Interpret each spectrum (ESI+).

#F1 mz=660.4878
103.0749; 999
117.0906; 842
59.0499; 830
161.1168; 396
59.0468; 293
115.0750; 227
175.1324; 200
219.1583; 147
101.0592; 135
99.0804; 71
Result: Ion C32H70NO12+, likely [M+NH4]+ of C32H66O12; structure open. Class: Organooxygen compounds. Retention 8.3 min.
Ranked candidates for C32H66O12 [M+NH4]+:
- 0.07 CCOCC(O)COC(C)COC(C)COC(C)COC(C)COC(C)COC(C)COC(C)COC(C)COC(C)CO
- 0.06 CC(CO)OCC(C)OCC(C)OCC(C)OCC(C)OCC(C)OCC(C)OCC(C)OCC(C)OCC(C)OCCO (in silico)
- 0.87 none of these
Fragment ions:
- 59.0499 C3H7O+
- 99.0804 C6H11O+
- 101.0592 C5H9O2+
- 103.0749 C5H11O2+
- 115.0750 C6H11O2+
- 117.0906 C6H13O2+
- 161.1168 C8H17O3+
- 175.1324 C9H19O3+
- 219.1583 C11H23O4+

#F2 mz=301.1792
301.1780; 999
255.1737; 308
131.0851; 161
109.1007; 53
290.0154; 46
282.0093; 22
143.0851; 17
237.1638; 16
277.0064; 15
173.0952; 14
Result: Composition C19H25O3+; not identified further. Retention 8.4 min.
Fragment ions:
- 109.1007 C8H13+
- 131.0851 C10H11+
- 143.0851 C11H11+
- 173.0952 C12H13O+
- 237.1638 C18H21+ loss of CH2O2 + H2O
- 255.1737 C18H23O+ loss of CH2O2
- 301.1780 C19H25O3+ (precursor)

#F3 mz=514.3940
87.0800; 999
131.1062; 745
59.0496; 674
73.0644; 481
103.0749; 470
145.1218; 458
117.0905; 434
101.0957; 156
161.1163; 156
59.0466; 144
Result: Ion C25H56NO9+, likely [M+NH4]+ of C25H52O9; structure open. Class: Organooxygen compounds. Retention 8.4 min.
Fragment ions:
- 59.0496 C3H7O+
- 73.0644 C4H9O+
- 87.0800 C5H11O+
- 101.0957 C6H13O+
- 103.0749 C5H11O2+
- 117.0905 C6H13O2+
- 131.1062 C7H15O2+
- 145.1218 C8H17O2+
- 161.1163 C8H17O3+

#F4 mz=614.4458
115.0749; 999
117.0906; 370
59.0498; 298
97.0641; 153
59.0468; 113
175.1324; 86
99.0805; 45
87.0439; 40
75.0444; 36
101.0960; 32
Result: Ion C30H64NO11+, likely [M+NH4]+ of C30H60O11; structure open. Class: Organooxygen compounds. Retention 8.6 min.
Ranked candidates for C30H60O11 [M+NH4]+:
- 0.13 CC(O)COC(C)COC(C)COC(C)COC(C)COC(C)COC(C)COC(C)COC(C)COCC1CO1 (in silico)
- 0.87 none of these
Fragment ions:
- 59.0498 C3H7O+
- 97.0641 C6H9O+
- 99.0805 C6H11O+
- 115.0749 C6H11O2+
- 117.0906 C6H13O2+
- 175.1324 C9H19O3+

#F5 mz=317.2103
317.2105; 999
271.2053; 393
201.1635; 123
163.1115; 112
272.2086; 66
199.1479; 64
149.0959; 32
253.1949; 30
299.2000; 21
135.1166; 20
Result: Composition C20H29O3+; not identified further. Class: Prenol lipids. Retention 8.7 min.
Fragment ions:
- 135.1166 C10H15+
- 149.0959 C10H13O+
- 163.1115 C11H15O+
- 199.1479 C15H19+
- 201.1635 C15H21+
- 253.1949 C19H25+ loss of CH2O2 + H2O
- 271.2053 C19H27O+ loss of CH2O2
- 299.2000 C20H27O2+ loss of H2O
- 317.2105 C20H29O3+ (precursor)

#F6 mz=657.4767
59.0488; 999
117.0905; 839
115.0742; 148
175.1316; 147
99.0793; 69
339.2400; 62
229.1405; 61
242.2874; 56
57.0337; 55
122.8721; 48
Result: Best structure, with high confidence: PPG (11), CC(O)COC(C)COC(C)COC(C)COC(C)COC(C)COC(C)COC(C)COC(C)COC(C)COC(C)CO (C33H68O12, [M+H]+). Class: Organooxygen compounds. Retention 8.8 min.
Ranked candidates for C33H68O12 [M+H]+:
- 0.90 PPG (11), CC(O)COC(C)COC(C)COC(C)COC(C)COC(C)COC(C)COC(C)COC(C)COC(C)COC(C)CO
- 0.10 none of these
Fragment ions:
- 57.0337 C3H5O+
- 59.0488 C3H7O+
- 99.0793 C6H11O+
- 115.0742 C6H11O2+
- 117.0905 C6H13O2+
- 175.1316 C9H19O3+

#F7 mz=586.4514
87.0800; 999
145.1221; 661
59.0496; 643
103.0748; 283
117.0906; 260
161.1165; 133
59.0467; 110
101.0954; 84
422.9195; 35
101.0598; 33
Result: Ion C29H64NO10+, likely [M+NH4]+ of C29H60O10; structure open. Class: Organooxygen compounds. Retention 9.3 min.
Ranked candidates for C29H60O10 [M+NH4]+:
- 0.08 CCOCC(C)OCC(C)OCC(C)OCC(C)OCC(C)OCC(C)OCC(C)OCC(C)OCC(C)O
- 0.06 CCOC(C)COC(C)COC(C)COC(C)COC(C)COC(C)COC(C)COC(C)COC(C)CO
- 0.86 none of these
Fragment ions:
- 59.0496 C3H7O+
- 87.0800 C5H11O+
- 101.0954 C6H13O+
- 103.0748 C5H11O2+
- 117.0906 C6H13O2+
- 145.1221 C8H17O2+
- 161.1165 C8H17O3+

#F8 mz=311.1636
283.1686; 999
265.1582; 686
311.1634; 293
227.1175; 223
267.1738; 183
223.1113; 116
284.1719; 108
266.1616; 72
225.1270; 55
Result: Composition C20H23O3+; not identified further. Retention 9.4 min.
Fragment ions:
- 223.1113 C16H15O+ loss of C4H8O2
- 225.1270 C16H17O+ loss of C4H6O2
- 265.1582 C19H21O+ loss of CH2O2
- 267.1738 C19H23O+ loss of CO2
- 283.1686 C19H23O2+ loss of CO
- 311.1634 C20H23O3+ (precursor)

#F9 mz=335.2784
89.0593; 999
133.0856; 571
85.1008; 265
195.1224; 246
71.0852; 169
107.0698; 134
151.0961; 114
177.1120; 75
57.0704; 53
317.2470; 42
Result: Ion C18H39O5+, likely [M+H]+ of C18H38O5; structure open. Class: Organooxygen compounds. Retention 9.5 min.
Ranked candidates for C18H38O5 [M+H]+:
- 0.30 2-[2-[2-(2-decoxyethoxy)ethoxy]ethoxy]ethanol, CCCCCCCCCCOCCOCCOCCOCCO
- 0.07 2-[2-[2-[2-(3-methylnonoxy)ethoxy]ethoxy]ethoxy]ethanol, CCCCCCC(C)CCOCCOCCOCCOCCO
- 0.06 2-[2-[2-[2-(8-methylnonoxy)ethoxy]ethoxy]ethoxy]ethanol, CC(C)CCCCCCCOCCOCCOCCOCCO
- 0.03 2-[2-[2-[2-(7-methylnonoxy)ethoxy]ethoxy]ethoxy]ethanol, CCC(C)CCCCCCOCCOCCOCCOCCO
- 0.54 none of these
Fragment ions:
- 57.0704 C4H9+
- 71.0852 C5H11+
- 85.1008 C6H13+
- 107.0698 C4H11O3+
- 151.0961 C6H15O4+
- 195.1224 C8H19O5+

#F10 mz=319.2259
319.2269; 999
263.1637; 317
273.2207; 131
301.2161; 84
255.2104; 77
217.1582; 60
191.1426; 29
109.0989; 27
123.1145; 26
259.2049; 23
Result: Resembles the [M+H]+ spectrum of 7-oxo-13-epi-pimara-8,15-dien-18-oic acid (C=CC1(C)CCC2=C(C1)C(=O)CC1C(C)(C(=O)O)CCCC21C, m/z 317.2111); the precursor differs by +H2. Formula C20H30O3, [M+H]+. The link is tentative. Retention 9.5 min.
Fragment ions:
- 191.1426 C13H19O+
- 217.1582 C15H21O+
- 255.2104 C19H27+ loss of CH2O2 + H2O
- 263.1637 C16H23O3+ loss of C4H8
- 273.2207 C19H29O+ loss of CH2O2
- 301.2161 C20H29O2+ loss of H2O
- 319.2269 C20H31O3+ (precursor)

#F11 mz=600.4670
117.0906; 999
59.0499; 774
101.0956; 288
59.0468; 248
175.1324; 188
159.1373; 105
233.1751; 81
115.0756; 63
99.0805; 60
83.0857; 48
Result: Ion C30H66NO10+, likely [M+NH4]+ of C30H62O10; structure open. Class: Organooxygen compounds. Retention 9.6 min.
Fragment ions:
- 59.0499 C3H7O+
- 83.0857 C6H11+
- 99.0805 C6H11O+
- 101.0956 C6H13O+
- 115.0756 C6H11O2+
- 117.0906 C6H13O2+
- 159.1373 C9H19O2+
- 175.1324 C9H19O3+

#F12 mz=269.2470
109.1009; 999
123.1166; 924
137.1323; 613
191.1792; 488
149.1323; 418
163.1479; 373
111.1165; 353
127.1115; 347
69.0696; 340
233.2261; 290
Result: Ion C17H33O2+, likely [M+H]+ of C17H32O2; structure open. Retention 9.7 min.
Ranked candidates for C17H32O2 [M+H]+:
- 0.16 CC(O)CC1C(C)(O)CCC2C(C)(C)CCCC21C
- 0.84 none of these
Fragment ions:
- 69.0696 C5H9+
- 109.1009 C8H13+
- 111.1165 C8H15+
- 123.1166 C9H15+
- 127.1115 C8H15O+
- 137.1323 C10H17+
- 191.1792 C14H23+ loss of C3H10O2
- 233.2261 C17H29+ loss of 2 H2O

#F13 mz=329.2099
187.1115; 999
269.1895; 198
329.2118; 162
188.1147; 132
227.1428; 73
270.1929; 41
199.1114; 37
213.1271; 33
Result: Ion C21H29O3+, likely [M+H]+ of C21H28O3; structure open. Class: Prenol lipids. Retention 10.0 min.
Ranked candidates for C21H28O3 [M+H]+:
- 0.49 methyl 7-oxodehydroabietate, COC(=O)C1(C)CCCC2(C)c3ccc(C(C)C)cc3C(=O)CC12
- 0.14 COC(=O)C1(C)CCCC2(C)c3cc(O)c(C(C)C)cc3C=CC12
- 0.06 C=C(C)c1cc(O)cc2c1CCC1C(C)(C(=O)OC)CCCC21C
- 0.31 none of these
Fragment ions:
- 187.1115 C13H15O+
- 227.1428 C16H19O+
- 269.1895 C19H25O+ loss of C2H4O2
- 329.2118 C21H29O3+ (precursor)

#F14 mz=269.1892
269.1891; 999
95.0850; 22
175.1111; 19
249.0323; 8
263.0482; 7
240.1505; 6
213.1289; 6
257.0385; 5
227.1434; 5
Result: Composition C19H25O+; not identified further. Retention 10.0 min.
Fragment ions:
- 95.0850 C7H11+
- 175.1111 C12H15O+ loss of C7H10
- 240.1505 C17H20O+•
- 269.1891 C19H25O+ (precursor)

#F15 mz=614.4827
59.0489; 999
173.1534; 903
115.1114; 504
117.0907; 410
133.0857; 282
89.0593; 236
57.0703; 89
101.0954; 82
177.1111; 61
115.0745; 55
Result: Ion C31H68NO10+, likely [M+NH4]+ of C31H64O10; structure open. Class: Organooxygen compounds. Retention 10.1 min.
Ranked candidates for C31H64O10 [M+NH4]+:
- 0.46 CCCCOCC(C)OCC(C)OCC(C)OCC(C)OCC(C)OCC(C)OCC(C)OCC(C)OCC(C)O
- 0.09 CCCCOC(C)COC(C)COC(C)COC(C)COC(C)COC(C)COC(C)COC(C)COC(C)CO
- 0.45 none of these
Fragment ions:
- 57.0703 C4H9+
- 59.0489 C3H7O+
- 89.0593 C4H9O2+
- 101.0954 C6H13O+
- 115.0745 C6H11O2+
- 115.1114 C7H15O+
- 117.0907 C6H13O2+
- 133.0857 C6H13O3+
- 173.1534 C10H21O2+
- 177.1111 C8H17O4+

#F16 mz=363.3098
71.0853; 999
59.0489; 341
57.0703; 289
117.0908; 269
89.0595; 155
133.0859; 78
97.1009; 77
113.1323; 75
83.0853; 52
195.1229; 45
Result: Ion C20H43O5+, likely [M+H]+ of C20H42O5; structure open. Class: Organooxygen compounds. Retention 10.1 min.
Ranked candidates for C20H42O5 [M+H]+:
- 0.17 CCCCC(CC)COCC(C)OCC(C)OCC(C)OCC(C)O
- 0.14 CCCCCCCCOCC(C)OCC(C)OCC(C)OCC(C)O
- 0.07 3,6,9,12-Tetraoxatetracosan-1-ol, CCCCCCCCCCCCOCCOCCOCCOCCO
- 0.04 2-[2-[2-(2-octoxypropoxy)propoxy]propoxy]propan-1-ol, CCCCCCCCOC(C)COC(C)COC(C)COC(C)CO
- 0.03 CCCCC(CC)COC(C)COC(C)COC(C)COC(C)CO
- 0.55 none of these
Fragment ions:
- 57.0703 C4H9+
- 59.0489 C3H7O+
- 71.0853 C5H11+
- 83.0853 C6H11+
- 97.1009 C7H13+
- 113.1323 C8H17+
- 117.0908 C6H13O2+
- 195.1229 C8H19O5+

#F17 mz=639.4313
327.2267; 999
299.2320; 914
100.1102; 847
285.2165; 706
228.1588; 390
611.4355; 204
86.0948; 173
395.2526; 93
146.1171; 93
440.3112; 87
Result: Ion C33H59N4O8+, likely [M+H]+ of C33H58N4O8; structure open. Class: Peptidomimetics. Retention 10.3 min.
Ranked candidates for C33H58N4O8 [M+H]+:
- 0.30 Sporidesmolide-I, CC(C)CC1N=C(O)C(C(C)C)N=C(O)C(C(C)C)OC(=O)C(CC(C)C)N(C)C(=O)C(C(C)C)N=C(O)C(C(C)C)OC1=O
- 0.15 CC(C)CC1NC(=O)C(C(C)C)NC(=O)CC(C)COC(=O)C(CC(C)C)N(C)C(=O)C(C(C)C)NC(=O)C(C(C)C)OC1=O
- 0.55 none of these
Fragment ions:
- 146.1171 C7H16NO2+
- 228.1588 C12H22NO3+
- 285.2165 C15H29N2O3+
- 299.2320 C16H31N2O3+
- 327.2267 C17H31N2O4+
- 395.2526 C21H35N2O5+
- 440.3112 C23H42N3O5+
- 611.4355 C32H59N4O7+ loss of CO

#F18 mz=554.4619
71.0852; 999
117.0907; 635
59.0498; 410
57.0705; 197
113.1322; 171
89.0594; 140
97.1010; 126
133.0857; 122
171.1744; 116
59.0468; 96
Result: Ion C29H64NO8+, likely [M+NH4]+ of C29H60O8; structure open. Class: Organooxygen compounds. Retention 10.8 min.
Ranked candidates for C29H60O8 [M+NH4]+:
- 0.15 CCCCCCCCOCC(C)OCC(C)OCC(C)OCC(C)OCC(C)OCC(C)OCC(C)O (in silico)
- 0.03 CCCCC(CC)COCC(C)OCC(C)OCC(C)OCC(C)OCC(C)OCC(C)OCC(C)O (in silico)
- 0.82 none of these
Fragment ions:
- 57.0705 C4H9+
- 59.0498 C3H7O+
- 71.0852 C5H11+
- 97.1010 C7H13+
- 113.1322 C8H17+
- 117.0907 C6H13O2+
- 171.1744 C11H23O+

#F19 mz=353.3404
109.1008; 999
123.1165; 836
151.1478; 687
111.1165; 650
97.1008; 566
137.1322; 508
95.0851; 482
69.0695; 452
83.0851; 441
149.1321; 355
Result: Ion C23H45O2+, likely [M+H]+ of C23H44O2; structure open. Retention 10.9 min.
Fragment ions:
- 69.0695 C5H9+
- 83.0851 C6H11+
- 95.0851 C7H11+
- 97.1008 C7H13+
- 109.1008 C8H13+
- 111.1165 C8H15+
- 123.1165 C9H15+
- 137.1322 C10H17+
- 149.1321 C11H17+
- 151.1478 C11H19+

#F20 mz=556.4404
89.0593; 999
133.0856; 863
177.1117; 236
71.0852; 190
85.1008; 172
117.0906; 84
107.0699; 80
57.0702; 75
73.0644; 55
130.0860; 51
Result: Composition C28H62NO9+; not identified further. Class: Organooxygen compounds. Retention 10.9 min.
Fragment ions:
- 57.0702 C4H9+
- 71.0852 C5H11+
- 73.0644 C4H9O+
- 85.1008 C6H13+
- 89.0593 C4H9O2+
- 107.0699 C4H11O3+
- 117.0906 C6H13O2+
- 133.0856 C6H13O3+
- 177.1117 C8H17O4+

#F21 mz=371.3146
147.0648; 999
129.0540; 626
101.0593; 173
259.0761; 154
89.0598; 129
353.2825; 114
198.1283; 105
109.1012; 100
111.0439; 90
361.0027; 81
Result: Composition C22H43O4+; not identified further. Retention 11.3 min.
Fragment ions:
- 101.0593 C5H9O2+
- 109.1012 C8H13+
- 111.0439 C6H7O2+
- 129.0540 C6H9O3+
- 147.0648 C6H11O4+

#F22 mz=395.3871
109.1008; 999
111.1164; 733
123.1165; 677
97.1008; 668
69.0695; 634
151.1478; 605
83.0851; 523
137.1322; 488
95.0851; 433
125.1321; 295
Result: Ion C26H51O2+, likely [M+H]+ of C26H50O2; structure open. Retention 11.3 min.
Fragment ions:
- 69.0695 C5H9+
- 83.0851 C6H11+
- 95.0851 C7H11+
- 97.1008 C7H13+
- 109.1008 C8H13+
- 111.1164 C8H15+
- 123.1165 C9H15+
- 125.1321 C9H17+
- 137.1322 C10H17+
- 151.1478 C11H19+

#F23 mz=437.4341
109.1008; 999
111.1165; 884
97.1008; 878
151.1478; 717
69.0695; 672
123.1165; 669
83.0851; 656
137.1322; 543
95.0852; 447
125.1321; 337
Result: Composition C29H57O2+; not identified further. Retention 11.9 min.
Fragment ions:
- 69.0695 C5H9+
- 83.0851 C6H11+
- 95.0852 C7H11+
- 97.1008 C7H13+
- 109.1008 C8H13+
- 111.1165 C8H15+
- 123.1165 C9H15+
- 125.1321 C9H17+
- 137.1322 C10H17+
- 151.1478 C11H19+

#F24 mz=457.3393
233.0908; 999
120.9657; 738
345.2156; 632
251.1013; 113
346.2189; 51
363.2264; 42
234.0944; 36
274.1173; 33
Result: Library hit: Tris(2-ethylhexyl)phosphate; C24H51O4P; [M+Na]+; CCCCC(CC)COP(=O)(OCC(CC)CCCC)OCC(CC)CCCC. Retention 12.0 min.
Fragment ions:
- 233.0908 C8H19NaO4P+
- 345.2156 C16H35NaO4P+

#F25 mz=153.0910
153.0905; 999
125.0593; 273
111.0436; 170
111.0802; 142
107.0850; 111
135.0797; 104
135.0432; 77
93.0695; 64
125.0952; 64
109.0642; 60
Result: Composition C9H13O2+; not identified further. Retention 15.1 min.
Fragment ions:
- 93.0695 C7H9+ loss of C2H4O2
- 107.0850 C8H11+ loss of CH2O2
- 109.0642 C7H9O+ loss of C2H4O
- 111.0436 C6H7O2+ loss of C3H6
- 111.0802 C7H11O+ loss of C2H2O
- 125.0593 C7H9O2+ loss of C2H4
- 125.0952 C8H13O+ loss of CO
- 135.0797 C9H11O+ loss of H2O
- 153.0905 C9H13O2+ (precursor)

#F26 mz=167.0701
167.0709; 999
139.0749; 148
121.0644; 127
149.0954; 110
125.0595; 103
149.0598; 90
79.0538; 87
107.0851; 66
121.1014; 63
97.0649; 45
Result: Composition C9H11O3+; not identified further. Retention 15.9 min.
Fragment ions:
- 79.0538 C6H7+ loss of C3H4O3
- 97.0649 C6H9O+ loss of C3H2O2
- 121.0644 C8H9O+ loss of CH2O2
- 125.0595 C7H9O2+ loss of C2H2O
- 139.0749 C8H11O2+ loss of CO
- 149.0598 C9H9O2+ loss of H2O
- 167.0709 C9H11O3+ (precursor)

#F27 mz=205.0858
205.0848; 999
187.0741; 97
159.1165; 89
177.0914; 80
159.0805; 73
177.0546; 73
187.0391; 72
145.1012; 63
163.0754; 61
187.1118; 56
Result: Composition C12H13O3+; not identified further. Retention 15.9 min.
Fragment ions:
- 159.0805 C11H11O+ loss of CH2O2
- 163.0754 C10H11O2+ loss of C2H2O
- 177.0546 C10H9O3+ loss of C2H4
- 187.0741 C12H11O2+ loss of H2O
- 205.0848 C12H13O3+ (precursor)

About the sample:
Source given for the study: environmental samples
MS platform: LTQ Orbitrap Elite
Material: sea spray aerosol on filter
Data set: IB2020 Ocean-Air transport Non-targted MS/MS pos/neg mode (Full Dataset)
